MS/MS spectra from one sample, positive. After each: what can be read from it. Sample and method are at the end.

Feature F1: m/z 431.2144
++++ (> 70 %): 173.0920 [C7H13N2O3+] / 231.1352 [C10H19N2O4+] | +++ (30–70 %): 86.0603 [C4H8NO+] / 201.0869 [C8H13N2O4+] / 344.1823 [C15H26N3O6+ (loss of C3H5NO2)] | ++ (10–30 %): 128.0714 [C6H10NO2+] / 232.1343 [C14H18NO2+] | + (≤ 10 %): 159.0772 [C6H11N2O3+] / 185.1291 [C9H17N2O2+] / 345.1853
ID: Ion C18H31N4O8+, likely [M+H]+ of C18H30N4O8; structure open. tR 81 s.
Chance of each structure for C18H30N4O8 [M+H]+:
  CC(C)C(NC(=O)C1CC(O)CN1C(=O)C1CC(O)CN1C(=O)C(N)CO)C(=O)O (in silico) 0.20
  none of these 0.80

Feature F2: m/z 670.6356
++++ (> 70 %): 282.2804 [C18H36NO+] | +++ (30–70 %): 264.2685 [C18H34N+] / 300.2908 [C18H38NO2+] / 652.6228 [C41H82NO4+ (loss of H2O)] / 653.6241 | ++ (10–30 %): 265.2540 [C18H33O+] / 283.2805 / 634.6160 [C41H80NO3+ (loss of 2 H2O)] / 670.6309 [C41H84NO5+ (precursor)] | + (≤ 10 %): 635.6171
ID: Ion C41H84NO5+, likely [M+H]+ of C41H83NO5; structure open. tR 666 s.

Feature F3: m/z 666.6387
++++ (> 70 %): 264.2700 [C18H34N+] | +++ (30–70 %): 282.2805 [C18H36NO+] / 300.2914 [C18H38NO2+] | ++ (10–30 %): 252.2691 [C17H34N+] / 265.2693 / 318.3002 [C18H40NO3+] / 648.6231 [C42H82NO3+ (loss of H2O)] / 649.6343 / 652.6274 [C41H82NO4+ (loss of CH2)] / 666.6377 [C42H84NO4+ (precursor)]
ID: Ion C42H84NO4+, likely [M+H]+ of C42H83NO4; structure open. Class: Sphingolipids. tR 673 s.

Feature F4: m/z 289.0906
++++ (> 70 %): 127.0386 [C6H7O3+] | ++ (10–30 %): 81.0331 [C5H5O+] / 109.0273 [C6H5O2+] / 121.0116 [C3H5O5+] / 137.0075 [C3H5O6+] / 153.0036 [C3H5O7+] | + (≤ 10 %): 107.0874 / 148.0756 / 169.0495 [C8H9O4+] / 171.0171
ID: Ion formula C12H17O8+; adduct and structure open. Class: Organooxygen compounds. tR 297 s.

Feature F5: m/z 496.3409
++++ (> 70 %): 184.0759 [C12H10NO+] | ++ (10–30 %): 104.1076 [C5H14NO+] / 496.3457 | + (≤ 10 %): 95.0860 [C7H11+] / 185.0779 / 398.3077
ID: Ion formula C24H51NO7P+; adduct and structure open. Class: Glycerophospholipids. tR 411 s.

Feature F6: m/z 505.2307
++++ (> 70 %): 245.1138 [C10H17N2O5+] | +++ (30–70 %): 136.0763 [C8H10NO+] / 342.1663 | ++ (10–30 %): 132.0657 [C5H10NO3+] / 233.1298 / 234.1325 [C10H20NO5+] / 261.1239 [C14H17N2O3+] / 343.1715 / 505.2346 [C24H33N4O8+ (precursor)] | + (≤ 10 %): 246.1124 [C14H16NO3+]
ID: Ion C24H33N4O8+, likely [M+H]+ of C24H32N4O8; structure open. Class: Carboxylic acids and derivatives. tR 167 s.
Chance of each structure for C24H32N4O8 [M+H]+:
  NC(Cc1ccc(O)cc1)C(=O)N1CCCC1C(=O)N1CC(O)CC1C(=O)N1CC(O)CC1C(=O)O (in silico) 0.17
  none of these 0.83

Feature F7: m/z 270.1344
++++ (> 70 %): 121.0650 [C8H9O+] | +++ (30–70 %): 137.0465 | ++ (10–30 %): 252.1239 [C13H18NO4+ (loss of H2O)] | + (≤ 10 %): 91.0551 [C7H7+] / 93.0702 [C7H9+] / 103.0540 [C8H7+] / 122.0691 / 132.0656 [C5H10NO3+] / 138.0484 / 152.0569
ID: Ion C13H20NO5+, likely [M+H]+ of C13H19NO5; structure open. Class: Phenols. tR 52 s.

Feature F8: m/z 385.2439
++++ (> 70 %): 229.1544 [C11H21N2O3+] | +++ (30–70 %): 70.0658 [C4H8N+] / 129.1026 [C6H13N2O+] | ++ (10–30 %): 86.0971 [C5H12N+] / 116.0709 [C5H10NO2+] / 230.1568 | + (≤ 10 %): 72.0818 [C4H10N+] / 120.0810 [C8H10N+] / 157.0974 [C7H13N2O2+] / 215.1397 [C10H19N2O3+]
ID: Ion C18H33N4O5+, likely [M+H]+ of C18H32N4O5; structure open. tR 215 s.
Chance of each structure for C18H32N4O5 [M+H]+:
  CCC(C)C(NC(=O)C1CCCN1C(=O)C(NC(=O)CN)C(C)C)C(=O)O (in silico) 0.12
  CC(C)CC(NC(=O)C1CCCN1C(=O)C(NC(=O)CN)C(C)C)C(=O)O (in silico) 0.05
  none of these 0.83

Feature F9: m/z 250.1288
++++ (> 70 %): 186.1130 [C9H16NO3+ (loss of CH2O2 + H2O)] | +++ (30–70 %): 168.1023 [C9H14NO2+ (loss of CH6O4)] / 196.0973 [C10H14NO3+ (loss of 3 H2O)] / 214.1075 [C10H16NO4+ (loss of 2 H2O)] / 232.1182 [C10H18NO5+ (loss of H2O)] | ++ (10–30 %): 84.0819 [C5H10N+] / 100.0764 [C5H10NO+] / 131.0580 / 142.0872 [C7H12NO2+] / 150.0911 [C9H12NO+]
ID: Ion C10H20NO6+, likely [M+H]+ of C10H19NO6; structure open. tR 17 s.
Chance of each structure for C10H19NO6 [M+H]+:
  O=C(O)CCCCNCC(=O)C(O)C(O)CO (in silico) 0.06
  O=C(O)CCCCNCC1(O)OCC(O)C1O 0.05
  none of these 0.89

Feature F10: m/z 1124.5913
++++ (> 70 %): 215.1397 / 700.3265 [C26H54NO20+] / 1124.5912 [C53H90NO24+ (precursor)] | +++ (30–70 %): 173.0907 / 189.0879 / 425.2749 [C20H41O9+] / 683.2978 [C26H51O20+] / 701.3208 [C30H53O18+] | ++ (10–30 %): 684.3041 / 910.4581 [C42H72NO20+]
ID: Ion formula C53H90NO24+; adduct and structure open. Another ion of the same compound would help confirm this. tR 250 s.

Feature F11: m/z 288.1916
++++ (> 70 %): 129.1019 [C6H13N2O+] | +++ (30–70 %): 72.0812 [C4H10N+] / 86.0972 [C5H12N+] | ++ (10–30 %): 70.0653 [C4H8N+] / 84.0802 [C5H10N+] / 110.0730 / 128.0704 [C6H10NO2+] / 132.1004 [C6H14NO2+] / 143.1186 [C7H15N2O+] / 155.0813 [C7H11N2O2+]
ID: Ion C13H26N3O4+, likely [M+H]+ of C13H25N3O4; structure open. tR 203 s.
Chance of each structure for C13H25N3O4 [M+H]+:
  Gly-Ile-Val, CCC(C)C(NC(=O)CN)C(=O)NC(C(=O)O)C(C)C 0.07
  Gly-Val-Ile, CCC(C)C(NC(=O)C(NC(=O)CN)C(C)C)C(=O)O 0.06
  none of these 0.87

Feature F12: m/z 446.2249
++++ (> 70 %): 159.0763 [C6H11N2O3+] | +++ (30–70 %): 86.0963 [C5H12N+] / 173.0551 [C6H9N2O4+] / 187.0714 [C7H11N2O4+] / 216.0979 [C8H14N3O4+] / 244.0932 [C9H14N3O5+] | ++ (10–30 %): 141.0659 [C6H9N2O2+] / 171.1132 [C8H15N2O2+] / 187.1092 [C8H15N2O3+] / 333.1395 [C12H21N4O7+]
ID: Ion C18H32N5O8+, likely [M+H]+ of C18H31N5O8; structure open. Class: Polypeptides. tR 176 s.

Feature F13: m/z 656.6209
++++ (> 70 %): 282.2804 [C18H36NO+] / 638.6084 [C40H80NO4+ (loss of H2O)] | +++ (30–70 %): 264.2702 [C18H34N+] / 300.2910 [C18H38NO2+] / 639.6107 | ++ (10–30 %): 265.2548 [C18H33O+] / 283.2849 / 301.2924 / 620.5989 [C40H78NO3+ (loss of 2 H2O)] / 656.6182 [C40H82NO5+ (precursor)]
ID: Ion C40H82NO5+, likely [M+H]+ of C40H81NO5; structure open. Class: Sphingolipids. tR 610 s.

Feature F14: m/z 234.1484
++++ (> 70 %): 201.1151 | +++ (30–70 %): 172.0755 [C11H10NO+ (loss of C3H10O)] / 173.0828 | ++ (10–30 %): 145.0886 / 186.0921 [C12H12NO+ (loss of C2H8O)] / 188.1079 [C12H14NO+ (loss of C2H6O)] / 216.1359 [C14H18NO+ (loss of H2O)] | + (≤ 10 %): 147.0701 / 200.1102 / 217.1396
ID: Ion formula C14H20NO2+; adduct and structure open. Class: Indoles and derivatives. tR 246 s.

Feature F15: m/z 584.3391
++++ (> 70 %): 173.0921 [C7H13N2O3+] / 313.1870 | +++ (30–70 %): 129.1024 [C6H13N2O+] / 157.0977 [C7H13N2O2+] / 214.1184 [C9H16N3O3+] / 285.1926 [C13H25N4O3+] / 384.2600 | ++ (10–30 %): 211.1444 [C11H19N2O2+] / 314.1914 / 412.2555
ID: Ion C26H46N7O8+, likely [M+H]+ of C26H45N7O8; structure open. Class: Polypeptides. tR 210 s.

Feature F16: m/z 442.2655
++++ (> 70 %): 157.0975 [C7H13N2O2+] / 214.1185 [C9H16N3O3+] | +++ (30–70 %): 86.0966 [C5H12N+] / 116.0711 [C5H10NO2+] / 129.1025 [C6H13N2O+] / 143.1177 [C7H15N2O+] / 206.1179 [C12H16NO2+] | ++ (10–30 %): 72.0811 [C4H10N+] / 177.0552 [C10H9O3+] / 229.1539 [C11H21N2O3+]
ID: Ion C20H36N5O6+, likely [M+H]+ of C20H35N5O6; structure open. Class: Polypeptides. tR 219 s.

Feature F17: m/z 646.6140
++++ (> 70 %): 264.2689 [C18H34N+] | ++ (10–30 %): 252.2677 [C17H34N+] / 262.2543 [C18H32N+] / 265.2701 / 282.2808 [C18H36NO+] | + (≤ 10 %): 117.9600 / 610.5930 [C42H76NO+ (loss of 2 H2O)] / 628.5933 / 643.6082
ID: Lipid: Cer 18:1;O2/24:2 (C42H79NO3, [M+H]+). Double-bond positions are not determined. tR 639 s.

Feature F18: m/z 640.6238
++++ (> 70 %): 264.2695 [C18H34N+] | +++ (30–70 %): 282.2796 [C18H36NO+] | ++ (10–30 %): 252.2682 [C17H34N+] / 265.2726 / 300.2896 [C18H38NO2+] / 622.6095 [C40H80NO3+ (loss of H2O)] / 623.6139 | + (≤ 10 %): 283.2823 / 318.3065 / 602.5916
ID: Ion formula C40H82NO4+; adduct and structure open. Class: Sphingolipids. tR 676 s.

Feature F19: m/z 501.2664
++++ (> 70 %): 129.1024 [C6H13N2O+] / 189.0872 / 214.1189 [C9H16N3O3+] | +++ (30–70 %): 157.0976 [C7H13N2O2+] / 285.1925 [C13H25N4O3+] | ++ (10–30 %): 86.0602 [C4H8NO+] / 190.0906 | + (≤ 10 %): 215.1217 / 267.1820 / 313.1868
ID: Ion C21H37N6O8+, likely [M+H]+ of C21H36N6O8; structure open. Class: Carboxylic acids and derivatives. tR 188 s.
Chance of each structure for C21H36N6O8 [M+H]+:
  CC(C)C(NC(=O)CN)C(=O)NCC(=O)NC(C(=O)N1CC(O)CC1C(=O)NCC(=O)O)C(C)C (in silico) 0.14
  none of these 0.86

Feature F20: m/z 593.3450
++++ (> 70 %): 593.3455 [C34H50NaO7+ (precursor)] | +++ (30–70 %): 397.2705 | ++ (10–30 %): 398.2766 | + (≤ 10 %): 219.0656 [C12H11O4+] / 339.2210 / 591.3193
ID: Ion C34H50NaO7+, likely [M+Na]+ of C34H50O7; structure open. tR 452 s.

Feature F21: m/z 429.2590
++++ (> 70 %): 355.2610 [C22H36NaO2+ (loss of C2H2O3)] / 373.2712 / 427.2406 | +++ (30–70 %): 356.2661 / 411.2217 / 429.2558 [C24H38NaO5+ (precursor)] | ++ (10–30 %): 161.1320 [C12H17+] / 247.1663 [C14H24NaO2+] / 261.1838 / 374.2758
ID: Level 3: related to the [M+Na]+ ion of 6a,12a-Dihydroxylithocholic acid, CC(CCC(=O)O)C1CCC2C3CC(O)C4CC(O)CCC4(C)C3CC(O)C12C, with -H2 (-2.0157 Da). (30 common, 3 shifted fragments) Likely C24H38O5, observed as [M+Na]+. Likely change: two fewer hydrogens (one more ring or double bond). Treat the relationship as a lead only. tR 306 s.

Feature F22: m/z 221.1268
++++ (> 70 %): 122.0575 [C5H9NNaO+ (loss of C5H9NO)] | ++ (10–30 %): 84.9608 / 158.0612 | + (≤ 10 %): 86.0980 [C5H12N+] / 118.9445 / 130.0667 / 132.0431 [C6H7NNaO+ (loss of C4H11NO)] / 175.0845 [C8H12N2NaO+ (loss of C2H6O)]
ID: Ion formula C10H18N2NaO2+; adduct and structure open. tR 81 s.

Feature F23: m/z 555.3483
++++ (> 70 %): 357.2126 | +++ (30–70 %): 226.1190 [C10H16N3O3+] | ++ (10–30 %): 70.0656 [C4H8N+] / 171.1482 [C9H19N2O+] / 213.1231 [C10H17N2O3+] / 242.1495 [C11H20N3O3+] / 243.1346 / 260.1608 [C11H22N3O4+] / 340.1860 [C16H26N3O5+] / 358.2156
ID: Ion C26H47N6O7+, likely [M+H]+ of C26H46N6O7; structure open. tR 225 s.

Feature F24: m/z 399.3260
++++ (> 70 %): 161.1331 [C12H17+] / 215.1797 [C16H23+] | +++ (30–70 %): 95.0863 [C7H11+] / 109.1018 [C8H13+] / 121.1010 [C9H13+] / 133.1015 [C10H13+] / 147.1164 [C11H15+] / 159.1168 [C12H15+] / 175.1500 / 399.3275 [C27H43O2+ (precursor)]
ID: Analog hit: 26-Hydroxycholesterol | CC(CO)CCCC(C)C1CCC2C3CC=C4CC(O)CCC4(C)C3CCC12C | [M+H-H2O]+ | delta +13.9793 | +O -H2. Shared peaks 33, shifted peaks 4. That gives C27H43O2+. Most simply CH2 oxidized to a carbonyl, position undetermined. Treat the relationship as a lead only. tR 433 s.

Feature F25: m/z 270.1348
++++ (> 70 %): 121.0654 [C8H9O+] | +++ (30–70 %): 137.0460 [C4H9O5+] | ++ (10–30 %): 110.0716 / 152.0565 [C4H10NO5+] / 252.1226 [C13H18NO4+ (loss of H2O)] | + (≤ 10 %): 93.0705 [C7H9+] / 122.0687 / 132.0668 [C5H10NO3+] / 138.0483 / 138.0917 [C8H12NO+]
ID: Ion C13H20NO5+, likely [M+H]+ of C13H19NO5; structure open. Class: Phenols. tR 31 s.

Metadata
Sample origin: Acinonyx jubatus
Mass spectrometer: maXis
Method: C18 positive ESI maXis
Health: healthy
Treatment: original diet (Special Beef)
Material: feces
Data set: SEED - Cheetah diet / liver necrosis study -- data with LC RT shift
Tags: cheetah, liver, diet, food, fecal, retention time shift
